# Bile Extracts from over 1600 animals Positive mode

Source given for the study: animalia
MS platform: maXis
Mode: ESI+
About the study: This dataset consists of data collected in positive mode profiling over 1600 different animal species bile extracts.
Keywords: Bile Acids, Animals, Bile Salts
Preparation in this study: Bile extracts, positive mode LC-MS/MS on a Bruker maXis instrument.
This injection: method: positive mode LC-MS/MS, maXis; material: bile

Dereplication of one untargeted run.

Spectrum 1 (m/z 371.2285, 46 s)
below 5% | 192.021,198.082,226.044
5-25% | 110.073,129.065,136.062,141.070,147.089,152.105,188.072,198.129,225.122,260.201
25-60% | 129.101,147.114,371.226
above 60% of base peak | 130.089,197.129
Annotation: Ion C17H31N4O5+, likely [M+H]+ of C17H30N4O5; structure open. (p = 0.90).
Structure candidates for C17H30N4O5 [M+H]+, most likely first: Pyroglutamylisoleucyllysine, CCC(C)C(NC(=O)C1CCC(=O)N1)C(=O)NC(CCCCN)C(=O)O: 0.23; PyroGlu-Leu-Lys, CC(C)CC(NC(=O)C1CCC(=O)N1)C(=O)NC(CCCCN)C(=O)O: 0.18; other: 0.59
Peak formulas, by exact mass: 129.065 = C5H9N2O2+; 129.101 = C6H13N2O+; 141.070 = C11H9+; 147.114 = C6H15N2O2+; 197.129 = C10H17N2O2+; 198.129 = C14H16N+; 225.122 = C11H17N2O3+; 371.226 = C17H31N4O5+ (precursor)

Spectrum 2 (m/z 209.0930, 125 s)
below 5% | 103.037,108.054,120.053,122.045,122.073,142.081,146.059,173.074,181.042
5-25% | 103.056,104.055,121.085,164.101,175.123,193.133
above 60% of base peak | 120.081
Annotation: Ion C10H13N2O3+, likely [M+H]+ of C10H12N2O3; structure open. Class: Carboxylic acids and derivatives. (p = 0.92).
Structure candidates for C10H12N2O3 [M+H]+, most likely first: N-carbamoylphenylalanine, NC(=O)NC(Cc1ccccc1)C(=O)O: 0.46; other: 0.54
Peak formulas, by exact mass: 103.037 = C4H7O3+; 103.056 = C8H7+; 120.081 = C8H10N+ loss of C2H3NO3

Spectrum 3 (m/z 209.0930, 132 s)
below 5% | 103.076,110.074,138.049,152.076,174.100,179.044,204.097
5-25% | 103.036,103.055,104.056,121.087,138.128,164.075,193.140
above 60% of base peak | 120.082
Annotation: Ion C10H13N2O3+, likely [M+H]+ of C10H12N2O3; structure open. Class: Carboxylic acids and derivatives. (p = 0.93).
Structure candidates for C10H12N2O3 [M+H]+, most likely first: N-carbamoylphenylalanine, NC(=O)NC(Cc1ccccc1)C(=O)O: 0.46; other: 0.54
Peak formulas, by exact mass: 103.055 = C8H7+; 120.082 = C8H10N+ loss of C2H3NO3; 179.044 = C8H7N2O3+ loss of C2H6

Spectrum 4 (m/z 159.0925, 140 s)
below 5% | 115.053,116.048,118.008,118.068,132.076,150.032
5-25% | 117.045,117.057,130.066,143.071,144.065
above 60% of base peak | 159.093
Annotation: Composition C10H11N2+; not identified further. (p = 0.99).
Peak formulas, by exact mass: 115.053 = C9H7+ loss of CH4N2; 116.048 = C8H6N+ loss of C2H5N; 117.045 = C7H5N2+ loss of C3H6; 130.066 = C9H8N+ loss of CH3N; 159.093 = C10H11N2+ (precursor)

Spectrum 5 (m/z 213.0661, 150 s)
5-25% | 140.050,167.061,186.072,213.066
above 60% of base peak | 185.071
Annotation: Ion C12H9N2O2+, likely [M+H]+ of C12H8N2O2; structure open. (p = 1.00).
Structure candidates for C12H8N2O2 [M+H]+, most likely first: 9H-pyrido[3,4-b]indole-3-carboxylic acid, O=C(O)c1cc2c(cn1)[nH]c1ccccc12: 0.24; 1,6-Phenazinediol, O=c1cccc2[nH]c3c(O)cccc3nc1-2: 0.05; other: 0.71
Peak formulas, by exact mass: 140.050 = C10H6N+ loss of C2H3NO2; 167.061 = C11H7N2+ loss of CH2O2; 185.071 = C11H9N2O+ loss of CO; 213.066 = C12H9N2O2+ (precursor)

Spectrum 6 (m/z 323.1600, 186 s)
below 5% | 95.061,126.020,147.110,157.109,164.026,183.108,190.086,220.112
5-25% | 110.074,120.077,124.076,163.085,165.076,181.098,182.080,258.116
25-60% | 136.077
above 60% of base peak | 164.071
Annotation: Composition C16H23N2O5+; not identified further. (p = 0.98).
Peak formulas, by exact mass: 124.076 = C7H10NO+; 136.077 = C8H10NO+; 164.071 = C9H10NO2+; 181.098 = C9H13N2O2+; 182.080 = C9H12NO3+

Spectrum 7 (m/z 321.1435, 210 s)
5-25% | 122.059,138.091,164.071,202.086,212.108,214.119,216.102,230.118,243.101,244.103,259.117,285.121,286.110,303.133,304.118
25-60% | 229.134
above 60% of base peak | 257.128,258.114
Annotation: Ion C16H21N2O5+, likely [M+H]+ of C16H20N2O5; structure open. (p = 0.78).
Peak formulas, by exact mass: 122.059 = C7H8NO+; 138.091 = C8H12NO+; 164.071 = C9H10NO2+; 202.086 = C12H12NO2+; 212.108 = C14H14NO+; 216.102 = C13H14NO2+; 229.134 = C14H17N2O+ loss of C2H4O4; 230.118 = C14H16NO2+ loss of C2H5NO3; 243.101 = C15H15O3+ loss of CH6N2O2; 257.128 = C15H17N2O2+ loss of CH2O2 + H2O; 258.114 = C15H16NO3+ loss of CH5NO2; 285.121 = C16H17N2O3+ loss of 2 H2O; 303.133 = C16H19N2O4+ loss of H2O; 304.118 = C16H18NO5+ loss of NH3

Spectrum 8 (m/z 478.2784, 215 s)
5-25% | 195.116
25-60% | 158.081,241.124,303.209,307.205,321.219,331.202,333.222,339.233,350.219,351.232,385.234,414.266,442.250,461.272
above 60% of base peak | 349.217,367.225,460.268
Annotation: Composition C26H40NO7+; not identified further. Class: Steroids and steroid derivatives. (p = 0.95).
Peak formulas, by exact mass: 158.081 = C7H12NO3+; 195.116 = C15H15+; 241.124 = C16H17O2+; 303.209 = C23H27+; 321.219 = C23H29O+; 331.202 = C24H27O+; 333.222 = C24H29O+; 339.233 = C23H31O2+; 349.217 = C24H29O2+; 351.232 = C24H31O2+; 367.225 = C24H31O3+; 385.234 = C24H33O4+ loss of C2H7NO3; 414.266 = C25H36NO4+ loss of CH2O2 + H2O; 460.268 = C26H38NO6+ loss of H2O

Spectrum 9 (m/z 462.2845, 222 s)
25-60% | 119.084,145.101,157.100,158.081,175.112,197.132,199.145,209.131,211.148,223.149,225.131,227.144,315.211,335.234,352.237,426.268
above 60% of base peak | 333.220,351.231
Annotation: Ion C26H40NO6+, likely [M+H]+ of C26H39NO6; structure open. Class: Steroids and steroid derivatives. (p = 0.70).
Peak formulas, by exact mass: 119.084 = C9H11+; 145.101 = C11H13+; 157.100 = C12H13+; 158.081 = C7H12NO3+; 175.112 = C12H15O+; 197.132 = C15H17+; 209.131 = C16H17+; 211.148 = C16H19+; 223.149 = C17H19+; 225.131 = C9H21O6+; 227.144 = C16H19O+; 315.211 = C24H27+; 333.220 = C24H29O+; 335.234 = C24H31O+; 351.231 = C24H31O2+

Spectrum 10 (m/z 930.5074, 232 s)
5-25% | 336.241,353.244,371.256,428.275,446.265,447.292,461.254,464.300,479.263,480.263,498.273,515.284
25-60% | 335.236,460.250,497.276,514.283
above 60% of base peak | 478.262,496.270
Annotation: Not annotated.

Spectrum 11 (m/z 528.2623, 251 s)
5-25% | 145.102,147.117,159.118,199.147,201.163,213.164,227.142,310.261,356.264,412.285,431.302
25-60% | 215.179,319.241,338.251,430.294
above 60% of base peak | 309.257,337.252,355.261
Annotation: Ion C26H42NO8S+, likely [M+H]+ of C26H41NO8S; structure open. Class: Steroids and steroid derivatives. (p = 0.96).
Structure candidates for C26H41NO8S [M+H]+, most likely first: CC(CCC(=O)NCC(=O)O)C1CCC2C3CCC4CC(OS(=O)(=O)O)CCC4(C)C3CC(=O)C12C (in silico): 0.21; other: 0.79
Peak formulas, by exact mass: 145.102 = C11H13+; 147.117 = C11H15+; 159.118 = C12H15+; 199.147 = C15H19+; 201.163 = C15H21+; 213.164 = C16H21+; 215.179 = C16H23+; 227.142 = C16H19O+; 309.257 = C23H33+; 319.241 = C24H31+; 355.261 = C24H35O2+; 412.285 = C23H42NO3S+; 430.294 = C26H40NO4+ loss of H2O4S

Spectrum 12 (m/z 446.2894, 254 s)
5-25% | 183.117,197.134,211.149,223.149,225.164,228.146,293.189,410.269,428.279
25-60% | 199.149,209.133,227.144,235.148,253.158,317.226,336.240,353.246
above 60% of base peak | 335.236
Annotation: Composition C26H40NO5+; not identified further. Class: Steroids and steroid derivatives. (p = 0.99).
Peak formulas, by exact mass: 183.117 = C14H15+; 197.134 = C15H17+; 199.149 = C15H19+; 209.133 = C16H17+; 211.149 = C16H19+; 223.149 = C17H19+; 225.164 = C17H21+; 227.144 = C16H19O+; 235.148 = C18H19+; 253.158 = C18H21O+; 317.226 = C24H29+; 335.236 = C24H31O+; 353.246 = C24H33O2+ loss of C2H7NO3; 410.269 = C26H36NO3+ loss of 2 H2O; 428.279 = C26H38NO4+ loss of H2O

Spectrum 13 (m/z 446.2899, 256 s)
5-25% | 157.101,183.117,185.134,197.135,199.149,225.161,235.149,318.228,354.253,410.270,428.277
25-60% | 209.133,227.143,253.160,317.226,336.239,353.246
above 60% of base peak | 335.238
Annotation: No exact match. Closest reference: glycocholic acid, CC(CCC(=O)NCC(=O)O)C1CCC2C3C(O)CC4CC(O)CCC4(C)C3CC(O)C12C ([M+H-H2O]+ 448.3057), shifted by -2.0157 (-H2). 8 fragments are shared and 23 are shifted. Ion formula C26H40NO5+. The formula is firmer than the structure.
Peak formulas, by exact mass: 157.101 = C12H13+; 183.117 = C14H15+; 185.134 = C14H17+; 199.149 = C15H19+; 209.133 = C16H17+; 225.161 = C17H21+; 227.143 = C16H19O+; 235.149 = C18H19+; 317.226 = C24H29+; 335.238 = C24H31O+; 410.270 = C26H36NO3+ loss of 2 H2O

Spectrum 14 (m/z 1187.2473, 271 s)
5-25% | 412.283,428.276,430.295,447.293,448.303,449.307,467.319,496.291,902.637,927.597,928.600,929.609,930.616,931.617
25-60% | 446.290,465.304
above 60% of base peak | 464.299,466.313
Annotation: No annotation.

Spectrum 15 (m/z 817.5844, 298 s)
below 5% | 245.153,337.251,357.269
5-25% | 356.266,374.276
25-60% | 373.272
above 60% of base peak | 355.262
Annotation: Composition C48H81O10+; not identified further. Class: Steroids and steroid derivatives. (p = 1.00).
Structure candidates for C24H40O5 [2M+H]+, most likely first: cholic acid, CC(CCC(=O)O)C1CCC2C3C(O)CC4CC(O)CCC4(C)C3CC(O)C12C: 0.30; other: 0.70
Peak formulas, by exact mass: 337.251 = C24H33O+; 355.262 = C24H35O2+; 373.272 = C24H37O3+

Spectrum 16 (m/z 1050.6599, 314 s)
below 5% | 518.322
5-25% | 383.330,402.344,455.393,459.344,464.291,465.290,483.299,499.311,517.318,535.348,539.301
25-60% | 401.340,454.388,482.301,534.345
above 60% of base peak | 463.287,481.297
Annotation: Ion C54H100NO14S2+, likely [2M+NH4]+ of C27H48O7S; structure open. Class: Steroids and steroid derivatives. This ion alone may not settle the call. (p = 0.91).
Peak formulas, by exact mass: 454.388 = C27H52NO4+; 459.344 = C29H47O4+

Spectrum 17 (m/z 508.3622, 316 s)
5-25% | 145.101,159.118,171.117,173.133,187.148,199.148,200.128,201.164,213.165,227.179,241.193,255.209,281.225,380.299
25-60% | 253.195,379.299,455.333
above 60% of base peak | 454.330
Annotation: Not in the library, but it fragments like Anhydroscymnol (CC(CCC1OCC1CO)C1CCC2C3C(O)CC4CC(O)CCC4(C)C3CC(O)C12C) offset by +57.0215 = +C2H3NO. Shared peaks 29, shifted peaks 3. Likely C29H49NO6, observed as [M+H]+. Treat the relationship as a lead only.
Peak formulas, by exact mass: 145.101 = C11H13+; 159.118 = C12H15+; 171.117 = C13H15+; 173.133 = C13H17+; 187.148 = C14H19+; 199.148 = C15H19+; 201.164 = C15H21+; 213.165 = C16H21+; 227.179 = C17H23+; 253.195 = C19H25+; 255.209 = C19H27+; 379.299 = C27H39O+; 454.330 = C29H44NO3+ loss of 3 H2O

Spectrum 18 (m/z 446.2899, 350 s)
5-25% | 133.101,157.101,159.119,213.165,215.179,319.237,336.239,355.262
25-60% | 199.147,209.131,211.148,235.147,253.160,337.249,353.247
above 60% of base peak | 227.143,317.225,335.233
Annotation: Composition C26H40NO5+; not identified further. Class: Steroids and steroid derivatives. (p = 0.99).
Peak formulas, by exact mass: 133.101 = C10H13+; 157.101 = C12H13+; 199.147 = C15H19+; 209.131 = C16H17+; 211.148 = C16H19+; 213.165 = C16H21+; 215.179 = C16H23+; 227.143 = C16H19O+; 235.147 = C18H19+; 253.160 = C18H21O+; 317.225 = C24H29+; 335.233 = C24H31O+; 337.249 = C24H33O+; 353.247 = C24H33O2+ loss of C2H7NO3; 355.262 = C24H35O2+ loss of C2H5NO3

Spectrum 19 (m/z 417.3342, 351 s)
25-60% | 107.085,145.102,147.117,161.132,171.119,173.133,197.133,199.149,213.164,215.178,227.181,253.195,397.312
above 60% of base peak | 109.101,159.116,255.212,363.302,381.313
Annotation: Composition C27H45O3+; not identified further. Class: Steroids and steroid derivatives. (p = 1.00).
Peak formulas, by exact mass: 107.085 = C8H11+; 109.101 = C8H13+; 145.102 = C11H13+; 147.117 = C11H15+; 159.116 = C12H15+; 161.132 = C12H17+; 173.133 = C13H17+; 197.133 = C15H17+; 199.149 = C15H19+; 213.164 = C16H21+; 215.178 = C16H23+; 227.181 = C17H23+; 255.212 = C19H27+; 363.302 = C27H39+ loss of 3 H2O; 381.313 = C27H41O+ loss of 2 H2O

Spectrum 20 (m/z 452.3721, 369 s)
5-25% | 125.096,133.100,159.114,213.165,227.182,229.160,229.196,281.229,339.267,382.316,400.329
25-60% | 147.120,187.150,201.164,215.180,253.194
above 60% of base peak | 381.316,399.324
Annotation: Composition C27H50NO4+; not identified further. (p = 0.95).
Peak formulas, by exact mass: 125.096 = C8H13O+; 133.100 = C10H13+; 187.150 = C14H19+; 201.164 = C15H21+; 213.165 = C16H21+; 215.180 = C16H23+; 229.160 = C16H21O+; 229.196 = C17H25+; 339.267 = C24H35O+; 381.316 = C27H41O+ loss of H9NO3; 399.324 = C27H43O2+ loss of 2 H2O + NH3

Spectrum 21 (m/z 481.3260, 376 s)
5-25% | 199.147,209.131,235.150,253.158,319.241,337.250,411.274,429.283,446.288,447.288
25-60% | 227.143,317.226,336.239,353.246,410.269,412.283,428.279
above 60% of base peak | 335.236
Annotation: Ion C26H45N2O6+, likely [M+NH4]+ of C26H41NO6; structure open. Class: Steroids and steroid derivatives. (p = 0.97).
Structure candidates for C26H41NO6 [M+NH4]+, most likely first: 7-oxo-glycodeoxycholate, CC(CCC(=O)NCC(=O)O)C1CCC2C3C(=O)CC4CC(O)CCC4(C)C3CC(O)C12C: 0.19; other: 0.81
Peak formulas, by exact mass: 199.147 = C15H19+; 209.131 = C16H17+; 227.143 = C16H19O+; 235.150 = C18H19+; 253.158 = C18H21O+; 317.226 = C24H29+; 410.269 = C26H36NO3+ loss of H9NO3; 428.279 = C26H38NO4+ loss of 2 H2O + NH3; 446.288 = C26H40NO5+ loss of H2O + NH3; 447.288 = C25H39N2O5+ loss of CH6O

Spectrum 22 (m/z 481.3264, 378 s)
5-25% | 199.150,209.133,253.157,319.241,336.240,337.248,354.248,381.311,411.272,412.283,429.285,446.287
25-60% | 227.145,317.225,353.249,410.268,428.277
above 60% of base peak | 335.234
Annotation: Ion C26H45N2O6+, likely [M+NH4]+ of C26H41NO6; structure open. Class: Steroids and steroid derivatives. (p = 0.97).
Structure candidates for C26H41NO6 [M+NH4]+, most likely first: 7-oxo-glycodeoxycholate, CC(CCC(=O)NCC(=O)O)C1CCC2C3C(=O)CC4CC(O)CCC4(C)C3CC(O)C12C: 0.19; other: 0.81
Peak formulas, by exact mass: 199.150 = C15H19+; 209.133 = C16H17+; 227.145 = C16H19O+; 253.157 = C18H21O+; 319.241 = C24H31+; 337.248 = C19H33N2O3+; 353.249 = C24H33O2+; 381.311 = C22H41N2O3+; 410.268 = C26H36NO3+ loss of H9NO3; 428.277 = C26H38NO4+ loss of 2 H2O + NH3; 446.287 = C26H40NO5+ loss of H2O + NH3

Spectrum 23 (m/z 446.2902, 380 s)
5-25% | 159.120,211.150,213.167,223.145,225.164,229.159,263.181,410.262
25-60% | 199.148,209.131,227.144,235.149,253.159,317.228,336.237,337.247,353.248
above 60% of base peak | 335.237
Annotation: Best ion formula, uncertain: C26H40NO5+. Class: Steroids and steroid derivatives. (p = 0.89).
Peak formulas, by exact mass: 199.148 = C15H19+; 209.131 = C16H17+; 225.164 = C17H21+; 227.144 = C16H19O+; 229.159 = C16H21O+; 235.149 = C18H19+; 253.159 = C18H21O+; 317.228 = C24H29+; 335.237 = C24H31O+; 353.248 = C24H33O2+ loss of C2H7NO3

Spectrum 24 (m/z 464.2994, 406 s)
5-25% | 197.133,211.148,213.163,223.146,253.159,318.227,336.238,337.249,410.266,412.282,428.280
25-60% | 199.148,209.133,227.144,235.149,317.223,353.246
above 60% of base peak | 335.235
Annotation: Ion C26H42NO6+, likely [M+H]+ of C26H41NO6; structure open. Class: Steroids and steroid derivatives. (p = 0.93).
Structure candidates for C26H41NO6 [M+H]+, most likely first: 7-oxo-glycodeoxycholate, CC(CCC(=O)NCC(=O)O)C1CCC2C3C(=O)CC4CC(O)CCC4(C)C3CC(O)C12C: 0.49; other: 0.51
Peak formulas, by exact mass: 197.133 = C15H17+; 199.148 = C15H19+; 209.133 = C16H17+; 211.148 = C16H19+; 213.163 = C16H21+; 223.146 = C17H19+; 227.144 = C16H19O+; 235.149 = C18H19+; 253.159 = C18H21O+; 317.223 = C24H29+; 335.235 = C24H31O+; 337.249 = C24H33O+; 353.246 = C24H33O2+; 428.280 = C26H38NO4+ loss of 2 H2O

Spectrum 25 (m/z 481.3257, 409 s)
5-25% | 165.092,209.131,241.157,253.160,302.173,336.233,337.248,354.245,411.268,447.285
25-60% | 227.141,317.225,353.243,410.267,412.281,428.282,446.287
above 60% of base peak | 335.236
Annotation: Ion C26H45N2O6+, likely [M+NH4]+ of C26H41NO6; structure open. Class: Steroids and steroid derivatives. (p = 0.95).
Structure candidates for C26H41NO6 [M+NH4]+, most likely first: 7-oxo-glycodeoxycholate, CC(CCC(=O)NCC(=O)O)C1CCC2C3C(=O)CC4CC(O)CCC4(C)C3CC(O)C12C: 0.16; other: 0.84
Peak formulas, by exact mass: 165.092 = C10H13O2+; 209.131 = C16H17+; 253.160 = C18H21O+; 336.233 = C23H30NO+; 337.248 = C19H33N2O3+; 353.243 = C19H33N2O4+; 410.267 = C26H36NO3+ loss of H9NO3; 428.282 = C26H38NO4+ loss of 2 H2O + NH3; 446.287 = C26H40NO5+ loss of H2O + NH3; 447.285 = C25H39N2O5+ loss of CH6O

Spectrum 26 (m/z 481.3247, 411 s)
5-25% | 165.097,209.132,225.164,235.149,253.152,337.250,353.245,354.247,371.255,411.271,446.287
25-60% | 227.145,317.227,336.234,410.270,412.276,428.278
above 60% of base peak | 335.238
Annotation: Ion C26H45N2O6+, likely [M+NH4]+ of C26H41NO6; structure open. (p = 0.95).
Structure candidates for C26H41NO6 [M+NH4]+, most likely first: 7-oxo-glycodeoxycholate, CC(CCC(=O)NCC(=O)O)C1CCC2C3C(=O)CC4CC(O)CCC4(C)C3CC(O)C12C: 0.16; other: 0.84
Peak formulas, by exact mass: 209.132 = C16H17+; 225.164 = C17H21+; 227.145 = C16H19O+; 235.149 = C18H19+; 253.152 = C13H21N2O3+; 317.227 = C24H29+; 335.238 = C24H31O+; 336.234 = C23H30NO+; 410.270 = C26H36NO3+ loss of H9NO3; 428.278 = C26H38NO4+ loss of 2 H2O + NH3; 446.287 = C26H40NO5+ loss of H2O + NH3

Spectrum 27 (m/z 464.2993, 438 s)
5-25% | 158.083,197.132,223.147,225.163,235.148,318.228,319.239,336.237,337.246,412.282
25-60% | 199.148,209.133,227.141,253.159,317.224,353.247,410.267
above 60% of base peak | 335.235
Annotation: Ion C26H42NO6+, likely [M+H]+ of C26H41NO6; structure open. Class: Steroids and steroid derivatives. (p = 0.93).
Structure candidates for C26H41NO6 [M+H]+, most likely first: 7-oxo-glycodeoxycholate, CC(CCC(=O)NCC(=O)O)C1CCC2C3C(=O)CC4CC(O)CCC4(C)C3CC(O)C12C: 0.49; other: 0.51
Peak formulas, by exact mass: 197.132 = C15H17+; 199.148 = C15H19+; 209.133 = C16H17+; 223.147 = C17H19+; 225.163 = C17H21+; 227.141 = C16H19O+; 235.148 = C18H19+; 253.159 = C18H21O+; 317.224 = C24H29+; 319.239 = C24H31+; 335.235 = C24H31O+; 353.247 = C24H33O2+; 410.267 = C26H36NO3+ loss of 3 H2O

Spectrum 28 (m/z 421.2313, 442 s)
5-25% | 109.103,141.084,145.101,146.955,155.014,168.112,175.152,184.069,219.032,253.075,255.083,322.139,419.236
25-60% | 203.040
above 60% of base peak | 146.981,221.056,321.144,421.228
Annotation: Ion C18H39NaO7P+, likely [M+Na]+ of C18H39O7P; structure open. (p = 0.96).
Structure candidates for C18H39O7P [M+Na]+, most likely first: Tri(butoxyethyl)phosphate, CCCCOCCOP(=O)(OCCOCCCC)OCCOCCCC: 0.17; other: 0.83
Peak formulas, by exact mass: 109.103 = C8H13+; 145.101 = C11H13+; 146.981 = C2H5NaO4P+; 321.144 = C12H27NaO6P+; 421.228 = C18H39NaO7P+ (precursor)

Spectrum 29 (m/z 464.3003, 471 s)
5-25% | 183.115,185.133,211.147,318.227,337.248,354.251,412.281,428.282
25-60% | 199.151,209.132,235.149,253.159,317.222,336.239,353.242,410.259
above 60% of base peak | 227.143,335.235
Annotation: Ion C26H42NO6+, likely [M+H]+ of C26H41NO6; structure open. Class: Steroids and steroid derivatives. (p = 0.90).
Structure candidates for C26H41NO6 [M+H]+, most likely first: 7-oxo-glycodeoxycholate, CC(CCC(=O)NCC(=O)O)C1CCC2C3C(=O)CC4CC(O)CCC4(C)C3CC(O)C12C: 0.49; other: 0.51
Peak formulas, by exact mass: 183.115 = C14H15+; 185.133 = C14H17+; 209.132 = C16H17+; 211.147 = C16H19+; 227.143 = C16H19O+; 235.149 = C18H19+; 253.159 = C18H21O+; 335.235 = C24H31O+; 428.282 = C26H38NO4+ loss of 2 H2O
